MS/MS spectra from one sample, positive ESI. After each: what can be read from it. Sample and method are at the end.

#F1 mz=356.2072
strong (>30%): 215.143 [C15H19O+ loss of C3H11NO5] 225.128 [C16H17O+ loss of C2H13NO5] 243.138 [C16H19O2+ loss of C2H11NO4] 271.133 [C17H19O3+ loss of CH11NO3] 275.164 [C17H23O3+ loss of CH7NO3] 289.143 [C17H21O4+ loss of CH9NO2] 303.159 [C18H23O4+ loss of 2 H2O + NH3] 321.170 [C18H25O5+ loss of H2O + NH3]
medium (5-30%): 183.117 [C14H15+ loss of C4H15NO6] 197.133 [C15H17+ loss of C3H13NO6] 201.091 245.154 [C16H21O2+ loss of C2H9NO4] 247.169 [C16H23O2+ loss of C2H7NO4] 253.122 [C17H17O2+ loss of CH13NO4] 257.154 [C17H21O2+ loss of CH9NO4] 261.148 [C16H21O3+ loss of C2H9NO3] 285.148 [C18H21O3+ loss of H9NO3] 339.181 [C18H27O6+ loss of NH3]
-> Ion C18H30NO6+, likely [M+NH4]+ of C18H26O6; structure open. Estimated probability 1.00. RT 8.0 min.

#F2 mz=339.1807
strong (>30%): 197.133 [C15H17+ loss of C3H10O6] 201.091 215.143 [C15H19O+ loss of C3H8O5] 225.128 [C16H17O+ loss of C2H10O5] 243.138 [C16H19O2+ loss of C2H8O4] 271.133 [C17H19O3+ loss of CH8O3] 275.164 [C17H23O3+ loss of CH2O2 + H2O] 289.143 [C17H21O4+ loss of CH6O2]
medium (5-30%): 157.101 [C12H13+ loss of C6H14O6] 183.117 [C14H15+ loss of C4H12O6] 247.169 [C16H23O2+ loss of C2H4O4] 253.122 [C17H17O2+ loss of CH10O4] 257.154 [C17H21O2+ loss of CH6O4] 261.148 [C16H21O3+ loss of C2H6O3] 285.148 [C18H21O3+ loss of 3 H2O] 303.159 [C18H23O4+ loss of 2 H2O] 321.170 [C18H25O5+ loss of H2O] 322.173
-> Ion formula C18H27O6+; adduct and structure open. Estimated probability 1.00. RT 8.0 min.

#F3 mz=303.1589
strong (>30%): 143.086 [C11H11+ loss of C7H12O4] 155.086 [C12H11+ loss of C6H12O4] 157.101 [C12H13+ loss of C6H10O4] 173.096 [C12H13O+ loss of C6H10O3] 181.101 [C14H13+ loss of C4H10O4] 183.117 [C14H15+ loss of C4H8O4] 197.133 [C15H17+ loss of C3H6O4] 201.091 [C13H13O2+ loss of C5H10O2] 207.117 [C16H15+ loss of C2H8O4] 209.096 [C15H13O+ loss of C3H10O3] 215.143 [C15H19O+ loss of C3H4O3] 225.128 [C16H17O+ loss of C2H6O3] 229.123 [C15H17O2+ loss of C3H6O2] 235.112 [C17H15O+ loss of CH8O3] 243.138 [C16H19O2+ loss of C2H4O2] 253.122 [C17H17O2+ loss of CH6O2] 271.133 [C17H19O3+ loss of CH4O] 285.150 [C18H21O3+ loss of H2O]
-> Ion formula C18H23O4+; adduct and structure open. Estimated probability 0.91. RT 8.1 min.

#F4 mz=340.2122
strong (>30%): 245.154 [C16H21O2+ loss of C2H9NO3] 273.148 [C17H21O3+ loss of CH9NO2]
medium (5-30%): 227.143 [C16H19O+ loss of C2H11NO4] 255.138 [C17H19O2+ loss of CH11NO3] 291.159 [C17H23O4+ loss of CH7NO] 305.174 [C18H25O4+ loss of H2O + NH3]
weak (<5%): 105.070 145.101 169.101 189.091 199.148 209.132 [C16H17+ loss of C2H13NO5] 211.148 229.159 231.138 323.185
-> Ion formula C18H30NO5+; adduct and structure open. Estimated probability 1.00. RT 8.1 min.

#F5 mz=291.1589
strong (>30%): 245.154 [C16H21O2+ loss of CH2O2] 273.149 [C17H21O3+ loss of H2O]
medium (5-30%): 105.070 [C8H9+ loss of C9H14O4] 119.086 [C9H11+ loss of C8H12O4] 131.086 143.086 [C11H11+ loss of C6H12O4] 145.101 157.101 [C12H13+ loss of C5H10O4] 169.101 [C13H13+ loss of C4H10O4] 173.096 [C12H13O+ loss of C5H10O3] 177.091 [C11H13O2+ loss of C6H10O2] 189.091 [C12H13O2+ loss of C5H10O2] 199.148 [C15H19+ loss of C2H4O4] 209.133 [C16H17+ loss of CH6O4] 211.148 [C16H19+ loss of CH4O4] 227.143 [C16H19O+ loss of CH2O2 + H2O] 231.138 [C15H19O2+ loss of C2H4O2] 255.138 [C17H19O2+ loss of 2 H2O]
-> Ion formula C17H23O4+; adduct and structure open. Estimated probability 1.00. RT 8.1 min.

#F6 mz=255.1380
strong (>30%): 255.138 [C17H19O2+ precursor]
medium (5-30%): 105.070 [C8H9+ loss of C9H10O2] 143.086 [C11H11+ loss of C6H8O2] 155.086 [C12H11+ loss of C5H8O2] 157.101 [C12H13+ loss of C5H6O2] 167.086 [C13H11+ loss of C4H8O2] 169.101 [C13H13+ loss of C4H6O2] 181.101 [C14H13+ loss of C3H6O2] 183.117 [C14H15+ loss of C3H4O2] 194.109 [C15H14+•] 199.076 [C13H11O2+ loss of C4H8] 201.091 [C13H13O2+ loss of C4H6] 209.133 [C16H17+ loss of CH2O2] 211.148 [C16H19+ loss of CO2] 213.091 [C14H13O2+ loss of C3H6] 227.143 [C16H19O+ loss of CO] 237.128 [C17H17O+ loss of H2O]
weak (<5%): 196.125 [C15H16+•]
-> Ion formula C17H19O2+; adduct and structure open. Estimated probability 1.00. RT 8.1 min.

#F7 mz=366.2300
strong (>30%): 95.086 [C7H11+] 273.149 [C17H21O3+ loss of C3H11NO2] 285.185 [C19H25O2+ loss of CH7NO3] 303.195 [C19H27O3+ loss of CH5NO2] 313.180 [C20H25O3+ loss of 2 H2O + NH3] 331.190 [C20H27O4+ loss of H2O + NH3] 349.202 [C20H29O5+ loss of NH3]
medium (5-30%): 105.070 [C8H9+] 133.101 [C10H13+] 145.101 159.117 [C12H15+] 163.076 [C10H11O2+] 177.091 [C11H13O2+ loss of C9H19NO3] 191.107 [C12H15O2+ loss of C8H17NO3] 243.138 257.190 [C18H25O+ loss of C2H7NO4] 267.174 [C19H23O+ loss of CH9NO4] 295.169 [C20H23O2+ loss of H9NO3]
-> Ion C20H32NO5+, likely [M+NH4]+ of C20H28O5; structure open. Estimated probability 0.99. RT 8.1 min.

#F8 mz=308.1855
strong (>30%): 151.076 [C9H11O2+ loss of C8H15NO2] 153.091 [C9H13O2+ loss of C8H13NO2] 245.154 [C16H21O2+ loss of CH5NO2] 273.149 [C17H21O3+ loss of H2O + NH3] 291.159 [C17H23O4+ loss of NH3]
medium (5-30%): 93.070 [C7H9+] 107.086 [C8H11+] 123.081 [C8H11O+ loss of C9H15NO3] 185.096 199.112 [C14H15O+ loss of C3H11NO3] 227.108 [C15H15O2+ loss of C2H11NO2] 227.143 [C16H19O+ loss of CH7NO3] 308.187 [C17H26NO4+ precursor]
weak (<5%): 129.018 177.091 [C11H13O2+ loss of C6H13NO2] 199.148 213.091 217.159
-> Ion C17H26NO4+, likely [M+NH4]+ of C17H22O4; structure open. Estimated probability 0.98. RT 8.1 min.

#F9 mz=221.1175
strong (>30%): 179.107 [C11H15O2+ loss of C2H2O] 221.118 [C13H17O3+ precursor]
medium (5-30%): 97.065 [C6H9O+ loss of C7H8O2] 133.101 [C10H13+ loss of C3H4O3] 151.112 [C10H15O+ loss of C3H2O2] 161.096 [C11H13O+ loss of C2H4O2]
weak (<5%): 83.049 135.044
-> Ion formula C13H17O3+; adduct and structure open. Estimated probability 1.00. RT 8.1 min.

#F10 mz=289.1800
strong (>30%): 197.133 [C15H17+ loss of C3H8O3] 211.148 [C16H19+ loss of C2H6O3] 229.159 [C16H21O+ loss of C2H4O2] 257.154 [C17H21O2+ loss of CH4O] 289.180 [C18H25O3+ precursor]
medium (5-30%): 105.070 [C8H9+ loss of C10H16O3] 119.086 [C9H11+ loss of C9H14O3] 129.091 [C7H13O2+ loss of C11H12O] 145.101 157.101 [C12H13+ loss of C6H12O3] 159.117 [C12H15+ loss of C6H10O3] 161.096 [C11H13O+ loss of C7H12O2] 169.101 [C13H13+ loss of C5H12O3] 183.117 [C14H15+ loss of C4H10O3] 215.144 [C15H19O+ loss of C3H6O2] 239.143 [C17H19O+ loss of CH6O2] 271.134 271.170 [C18H23O2+ loss of H2O]
-> Ion formula C18H25O3+; adduct and structure open. Estimated probability 1.00. RT 8.1 min.

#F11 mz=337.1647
strong (>30%): 213.128 [C15H17O+ loss of C3H8O5] 215.143 [C15H19O+ loss of C3H6O5] 241.123 [C16H17O2+ loss of C2H8O4] 259.133 [C16H19O3+ loss of C2H6O3] 269.117 [C17H17O3+ loss of CH8O3] 287.128 [C17H19O4+ loss of CH6O2]
medium (5-30%): 157.101 [C12H13+ loss of C6H12O6] 159.081 [C11H11O+ loss of C7H14O5] 171.117 [C13H15+ loss of C5H10O6] 173.133 [C13H17+ loss of C5H8O6] 185.133 [C14H17+ loss of C4H8O6] 195.117 [C15H15+ loss of C3H10O6] 197.133 [C15H17+ loss of C3H8O6] 199.112 [C14H15O+ loss of C4H10O5] 217.050 223.112 [C16H15O+ loss of C2H10O5] 243.138 [C16H19O2+ loss of C2H6O4] 251.107 [C17H15O2+ loss of CH10O4]
-> Ion C18H25O6+, likely [M+H]+ of C18H24O6; structure open. Estimated probability 0.96. RT 8.1 min.

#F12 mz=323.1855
strong (>30%): 245.154 [C16H21O2+ loss of C2H6O3] 255.138 [C17H19O2+ loss of CH8O3] 273.149 [C17H21O3+ loss of CH6O2]
medium (5-30%): 105.070 [C8H9+] 119.086 [C9H11+] 131.086 143.086 [C11H11+ loss of C7H16O5] 145.101 157.101 [C12H13+ loss of C6H14O5] 169.101 [C13H13+ loss of C5H14O5] 185.133 [C14H17+ loss of C4H10O5] 189.091 [C12H13O2+ loss of C6H14O3] 199.148 [C15H19+ loss of C3H8O5] 209.133 [C16H17+ loss of C2H10O5] 211.148 [C16H19+ loss of C2H8O5] 227.143 [C16H19O+ loss of C2H8O4] 291.159 [C17H23O4+ loss of CH4O] 305.175 [C18H25O4+ loss of H2O]
-> Ion formula C18H27O5+; adduct and structure open. Estimated probability 1.00. RT 8.1 min.

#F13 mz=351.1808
strong (>30%): 109.101 [C8H13+] 157.101 [C12H13+ loss of C7H14O6] 213.128 [C15H17O+ loss of C4H10O5] 241.123 [C16H17O2+ loss of C3H10O4] 259.135 269.117 [C17H17O3+ loss of C2H10O3] 273.149 [C17H21O3+ loss of C2H6O3] 287.129 [C17H19O4+ loss of C2H8O2]
medium (5-30%): 105.070 [C8H9+] 119.086 [C9H11+] 145.101 171.117 [C13H15+ loss of C6H12O6] 185.133 [C14H17+ loss of C5H10O6] 195.118 199.112 [C14H15O+ loss of C5H12O5] 245.154 [C16H21O2+ loss of C3H6O4] 319.155 [C18H23O5+ loss of CH4O] 351.181 [C19H27O6+ precursor]
-> Ion C19H27O6+, likely [M+H]+ of C19H26O6; structure open. Estimated probability 0.85. RT 8.2 min.

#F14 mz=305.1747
strong (>30%): 227.143 [C16H19O+ loss of C2H6O3] 245.154 [C16H21O2+ loss of C2H4O2] 255.138 [C17H19O2+ loss of CH6O2] 273.149 [C17H21O3+ loss of CH4O] 305.174 [C18H25O4+ precursor]
medium (5-30%): 105.070 [C8H9+] 129.018 [C5H5O4+ loss of C13H20] 131.086 143.086 [C11H11+ loss of C7H14O4] 145.101 157.101 [C12H13+ loss of C6H12O4] 183.117 [C14H15+ loss of C4H10O4] 185.133 [C14H17+ loss of C4H8O4] 199.148 [C15H19+ loss of C3H6O4] 209.133 [C16H17+ loss of C2H8O4] 213.128 [C15H17O+ loss of C3H8O3] 224.100 287.164 [C18H23O3+ loss of H2O]
-> Ion formula C18H25O4+; adduct and structure open. Estimated probability 1.00. RT 8.2 min.

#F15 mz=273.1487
strong (>30%): 145.101 157.101 [C12H13+ loss of C5H8O3] 171.117 [C13H15+ loss of C4H6O3] 199.148 [C15H19+ loss of C2H2O3] 241.159 255.138 [C17H19O2+ loss of H2O] 273.150 [C17H21O3+ precursor]
medium (5-30%): 105.070 [C8H9+ loss of C9H12O3] 115.075 [C6H11O2+ loss of C11H10O] 119.086 [C9H11+ loss of C8H10O3] 131.086 143.086 [C11H11+ loss of C6H10O3] 159.117 [C12H15+ loss of C5H6O3] 197.133 [C15H17+ loss of C2H4O3] 213.128 [C15H17O+ loss of C2H4O2] 213.164 223.149 227.144 [C16H19O+ loss of CH2O2]
-> Ion formula C17H21O3+; adduct and structure open. Estimated probability 0.99. RT 8.2 min.

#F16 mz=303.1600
strong (>30%): 197.133 [C15H17+ loss of C3H6O4] 225.128 [C16H17O+ loss of C2H6O3] 229.123 [C15H17O2+ loss of C3H6O2] 243.138 [C16H19O2+ loss of C2H4O2] 253.122 [C17H17O2+ loss of CH6O2] 271.133 [C17H19O3+ loss of CH4O] 303.159 [C18H23O4+ precursor]
medium (5-30%): 105.070 [C8H9+ loss of C10H14O4] 119.086 [C9H11+ loss of C9H12O4] 143.086 [C11H11+ loss of C7H12O4] 155.086 [C12H11+ loss of C6H12O4] 157.101 [C12H13+ loss of C6H10O4] 169.101 [C13H13+ loss of C5H10O4] 183.117 [C14H15+ loss of C4H8O4] 207.118 [C16H15+ loss of C2H8O4] 211.112 [C15H15O+ loss of C3H8O3] 215.143 [C15H19O+ loss of C3H4O3] 285.149 [C18H21O3+ loss of H2O]
-> Ion formula C18H23O4+; adduct and structure open. Estimated probability 0.91. RT 8.2 min.

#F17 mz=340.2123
strong (>30%): 273.149 [C17H21O3+ loss of CH9NO2]
medium (5-30%): 145.101 209.133 [C16H17+ loss of C2H13NO5] 227.143 [C16H19O+ loss of C2H11NO4] 245.154 [C16H21O2+ loss of C2H9NO3] 255.138 [C17H19O2+ loss of CH11NO3] 291.159 [C17H23O4+ loss of CH7NO] 305.175 [C18H25O4+ loss of H2O + NH3] 323.184
weak (<5%): 105.070 119.086 131.086 157.101 169.101 185.133 [C14H17+ loss of C4H13NO5] 199.148 [C15H19+ loss of C3H11NO5] 213.128 287.164
-> Ion formula C18H30NO5+; adduct and structure open. Estimated probability 1.00. RT 8.2 min.

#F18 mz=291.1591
strong (>30%): 105.070 [C8H9+ loss of C9H14O4] 119.086 [C9H11+ loss of C8H12O4] 131.086 143.086 [C11H11+ loss of C6H12O4] 145.101 157.101 [C12H13+ loss of C5H10O4] 159.117 [C12H15+ loss of C5H8O4] 171.117 [C13H15+ loss of C4H8O4] 199.148 [C15H19+ loss of C2H4O4] 213.164 [C16H21+ loss of CH2O4] 231.138 [C15H19O2+ loss of C2H4O2] 241.159 245.154 [C16H21O2+ loss of CH2O2] 255.138 [C17H19O2+ loss of 2 H2O] 259.169 273.149 [C17H21O3+ loss of H2O] 273.185 291.159 [C17H23O4+ precursor]
-> Ion formula C17H23O4+; adduct and structure open. Estimated probability 1.00. RT 8.2 min.

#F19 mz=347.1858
strong (>30%): 93.070 [C7H9+] 95.086 [C7H11+] 105.070 [C8H9+] 121.065 [C8H9O+] 145.101 157.101 [C12H13+ loss of C8H14O5] 283.169 [C19H23O2+ loss of CH2O2 + H2O] 311.164 [C20H23O3+ loss of 2 H2O] 329.174 [C20H25O4+ loss of H2O] 347.184 [C20H27O5+ precursor]
medium (5-30%): 107.086 [C8H11+] 111.080 [C7H11O+] 123.080 [C8H11O+] 131.086 143.086 [C11H11+] 169.101 [C13H13+ loss of C7H14O5] 171.117 [C13H15+ loss of C7H12O5] 265.159 [C19H21O+ loss of CH6O4]
-> Ion formula C20H27O5+; adduct and structure open. Estimated probability 1.00. RT 8.2 min.

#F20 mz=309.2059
strong (>30%): 81.070 [C6H9+] 93.070 [C7H9+] 105.070 [C8H9+] 107.086 [C8H11+] 109.065 [C7H9O+] 115.075 [C6H11O2+ loss of C12H18O2] 119.086 [C9H11+ loss of C9H18O4] 133.101 [C10H13+ loss of C8H16O4] 135.081 [C9H11O+ loss of C9H18O3] 141.091 [C8H13O2+ loss of C10H16O2] 145.101 151.076 [C9H11O2+ loss of C9H18O2] 157.101 [C12H13+ loss of C6H16O4] 171.117 199.148 [C15H19+ loss of C3H10O4] 213.164 [C16H21+ loss of C2H8O4] 241.159 [C17H21O+ loss of CH8O3] 259.170 [C17H23O2+ loss of CH6O2]
-> Ion formula C18H29O4+; adduct and structure open. Estimated probability 0.97. RT 8.2 min.

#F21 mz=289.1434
strong (>30%): 81.070 [C6H9+] 93.070 [C7H9+ loss of C10H12O4] 105.070 [C8H9+ loss of C9H12O4] 143.086 [C11H11+ loss of C6H10O4] 155.086 [C12H11+ loss of C5H10O4] 157.101 [C12H13+ loss of C5H8O4] 169.101 [C13H13+ loss of C4H8O4] 183.117 [C14H15+ loss of C3H6O4] 197.133 [C15H17+ loss of C2H4O4] 199.112 [C14H15O+ loss of C3H6O3] 201.128 [C14H17O+ loss of C3H4O3] 207.117 [C16H15+ loss of CH6O4] 215.143 225.128 [C16H17O+ loss of CH2O2 + H2O] 243.138 [C16H19O2+ loss of CH2O2] 253.122 [C17H17O2+ loss of 2 H2O] 271.133 [C17H19O3+ loss of H2O] 289.143 [C17H21O4+ precursor]
-> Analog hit: Aldosterone | CC12CCC(=O)C=C1CCC1C2C(O)CC2(C=O)C(C(=O)CO)CCC12 | [M+H-H2O]+ | delta -54.0470 | -C4H6. Ion formula C17H21O4+. The formula is firmer than the structure. RT 8.2 min.

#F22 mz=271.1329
strong (>30%): 197.133 [C15H17+ loss of C2H2O3] 271.134 [C17H19O3+ precursor]
medium (5-30%): 105.070 [C8H9+ loss of C9H10O3] 143.086 [C11H11+ loss of C6H8O3] 155.086 [C12H11+ loss of C5H8O3] 157.101 [C12H13+ loss of C5H6O3] 161.096 [C11H13O+ loss of C6H6O2] 169.101 [C13H13+ loss of C4H6O3] 179.107 [C11H15O2+ loss of C6H4O] 183.118 [C14H15+ loss of C3H4O3] 189.091 [C12H13O2+ loss of C5H6O] 193.123 221.117 [C13H17O3+ loss of C4H2] 225.128 [C16H17O+ loss of CH2O2] 227.107 [C15H15O2+ loss of C2H4O] 229.122 [C15H17O2+ loss of C2H2O] 243.138 [C16H19O2+ loss of CO] 253.122 [C17H17O2+ loss of H2O]
-> Ion formula C17H19O3+; adduct and structure open. Estimated probability 1.00. RT 8.2 min.

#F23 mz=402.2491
strong (>30%): 197.133 [C15H17+] 225.128 243.138 253.123 271.133 [C17H19O3+ loss of C3H17NO4] 303.159 [C18H23O4+ loss of C2H13NO3]
medium (5-30%): 115.075 [C6H11O2+] 147.081 [C10H11O+] 155.086 [C12H11+] 175.075 [C11H11O2+] 183.117 [C14H15+] 199.112 [C14H15O+] 201.128 [C14H17O+] 207.118 [C16H15+ loss of C4H21NO7] 211.112 [C15H15O+ loss of C5H21NO6] 215.143 [C15H19O+ loss of C5H17NO6] 235.095 285.148 [C18H21O3+ loss of C2H15NO4]
-> Ion C20H36NO7+, likely [M+NH4]+ of C20H32O7; structure open. Estimated probability 0.96. RT 8.2 min.

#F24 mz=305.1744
strong (>30%): 255.138 [C17H19O2+ loss of CH6O2] 273.149 [C17H21O3+ loss of CH4O]
medium (5-30%): 105.070 [C8H9+] 123.081 [C8H11O+ loss of C10H14O3] 145.101 147.081 [C10H11O+ loss of C8H14O3] 161.096 [C11H13O+ loss of C7H12O3] 169.101 [C13H13+ loss of C5H12O4] 185.133 [C14H17+ loss of C4H8O4] 199.148 [C15H19+ loss of C3H6O4] 209.133 [C16H17+ loss of C2H8O4] 211.148 [C16H19+ loss of C2H6O4] 213.091 215.143 [C15H19O+ loss of C3H6O3] 227.143 [C16H19O+ loss of C2H6O3] 229.159 [C16H21O+ loss of C2H4O3] 245.154 [C16H21O2+ loss of C2H4O2] 305.175 [C18H25O4+ precursor]
-> Ion formula C18H25O4+; adduct and structure open. Estimated probability 1.00. RT 8.3 min.

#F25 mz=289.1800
strong (>30%): 85.029 [C4H5O2+] 133.101 [C10H13+ loss of C8H12O3] 151.076 [C9H11O2+ loss of C9H14O] 197.133 [C15H17+ loss of C3H8O3] 211.148 [C16H19+ loss of C2H6O3] 229.159 [C16H21O+ loss of C2H4O2] 271.169 [C18H23O2+ loss of H2O] 289.179 [C18H25O3+ precursor]
medium (5-30%): 105.070 [C8H9+ loss of C10H16O3] 145.101 157.101 [C12H13+ loss of C6H12O3] 161.096 [C11H13O+ loss of C7H12O2] 169.101 [C13H13+ loss of C5H12O3] 187.148 [C14H19+ loss of C4H6O3] 191.107 [C12H15O2+ loss of C6H10O] 229.123 [C15H17O2+ loss of C3H8O] 239.143 [C17H19O+ loss of CH6O2] 257.154 [C17H21O2+ loss of CH4O]
-> Ion formula C18H25O3+; adduct and structure open. Estimated probability 1.00. RT 8.3 min.

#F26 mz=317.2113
strong (>30%): 207.102 [C12H15O3+ loss of C8H14] 299.200 [C20H27O2+ loss of H2O] 317.211 [C20H29O3+ precursor]
medium (5-30%): 81.070 [C6H9+] 95.086 [C7H11+] 105.070 [C8H9+] 107.086 [C8H11+] 109.101 [C8H13+] 111.117 [C8H15+] 119.086 [C9H11+ loss of C11H18O3] 131.086 133.101 [C10H13+ loss of C10H16O3] 143.086 [C11H11+ loss of C9H18O3] 145.101 157.101 [C12H13+ loss of C8H16O3] 161.096 [C11H13O+ loss of C9H16O2] 197.133 [C15H17+ loss of C5H12O3] 243.138 [C16H19O2+ loss of C4H10O]
-> Ion formula C20H29O3+; adduct and structure open. Estimated probability 1.00. RT 8.3 min.

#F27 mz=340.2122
strong (>30%): 245.154 [C16H21O2+ loss of C2H9NO3] 255.138 [C17H19O2+ loss of CH11NO3] 273.149 [C17H21O3+ loss of CH9NO2] 305.175 [C18H25O4+ loss of H2O + NH3]
medium (5-30%): 107.086 [C8H11+] 109.101 [C8H13+] 145.101 167.071 [C9H11O3+ loss of C9H19NO2] 171.117 [C13H15+ loss of C5H15NO5] 185.133 [C14H17+ loss of C4H13NO5] 199.148 [C15H19+ loss of C3H11NO5] 209.133 [C16H17+ loss of C2H13NO5] 213.128 [C15H17O+ loss of C3H13NO4] 227.143 [C16H19O+ loss of C2H11NO4] 263.164 [C16H23O3+ loss of C2H7NO2] 287.164 [C18H23O3+ loss of 2 H2O + NH3] 291.159 [C17H23O4+ loss of CH7NO] 323.185 [C18H27O5+ loss of NH3]
-> Ion formula C18H30NO5+; adduct and structure open. Estimated probability 1.00. RT 8.3 min.

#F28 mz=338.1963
strong (>30%): 243.138 [C16H19O2+ loss of C2H9NO3] 271.133 [C17H19O3+ loss of CH9NO2] 303.159 [C18H23O4+ loss of H2O + NH3]
medium (5-30%): 157.101 [C12H13+ loss of C6H15NO5] 183.117 [C14H15+ loss of C4H13NO5] 197.133 [C15H17+ loss of C3H11NO5] 199.148 [C15H19+ loss of C3H9NO5] 201.127 [C14H17O+ loss of C4H11NO4] 207.118 [C16H15+ loss of C2H13NO5] 211.112 [C15H15O+ loss of C3H13NO4] 215.143 [C15H19O+ loss of C3H9NO4] 225.128 [C16H17O+ loss of C2H11NO4] 229.123 [C15H17O2+ loss of C3H11NO3] 253.122 [C17H17O2+ loss of CH11NO3] 261.148 [C16H21O3+ loss of C2H7NO2] 285.149 [C18H21O3+ loss of 2 H2O + NH3] 289.143 [C17H21O4+ loss of CH7NO] 321.170 [C18H25O5+ loss of NH3]
-> Ion C18H28NO5+, likely [M+NH4]+ of C18H24O5; structure open. Estimated probability 0.98. RT 8.3 min.

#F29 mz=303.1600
strong (>30%): 119.086 [C9H11+ loss of C9H12O4] 145.101 155.086 [C12H11+ loss of C6H12O4] 157.102 [C12H13+ loss of C6H10O4] 183.117 [C14H15+ loss of C4H8O4] 197.133 [C15H17+ loss of C3H6O4] 207.118 [C16H15+ loss of C2H8O4] 211.112 [C15H15O+ loss of C3H8O3] 215.144 [C15H19O+ loss of C3H4O3] 225.128 [C16H17O+ loss of C2H6O3] 229.123 [C15H17O2+ loss of C3H6O2] 243.138 [C16H19O2+ loss of C2H4O2] 253.122 [C17H17O2+ loss of CH6O2] 271.133 [C17H19O3+ loss of CH4O] 285.150 [C18H21O3+ loss of H2O] 285.186 303.160 [C18H23O4+ precursor]
medium (5-30%): 169.101 [C13H13+ loss of C5H10O4]
-> Ion formula C18H23O4+; adduct and structure open. Estimated probability 0.97. RT 8.3 min.

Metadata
Source given for the study: environmental samples
Instrument: Q Exactive
Study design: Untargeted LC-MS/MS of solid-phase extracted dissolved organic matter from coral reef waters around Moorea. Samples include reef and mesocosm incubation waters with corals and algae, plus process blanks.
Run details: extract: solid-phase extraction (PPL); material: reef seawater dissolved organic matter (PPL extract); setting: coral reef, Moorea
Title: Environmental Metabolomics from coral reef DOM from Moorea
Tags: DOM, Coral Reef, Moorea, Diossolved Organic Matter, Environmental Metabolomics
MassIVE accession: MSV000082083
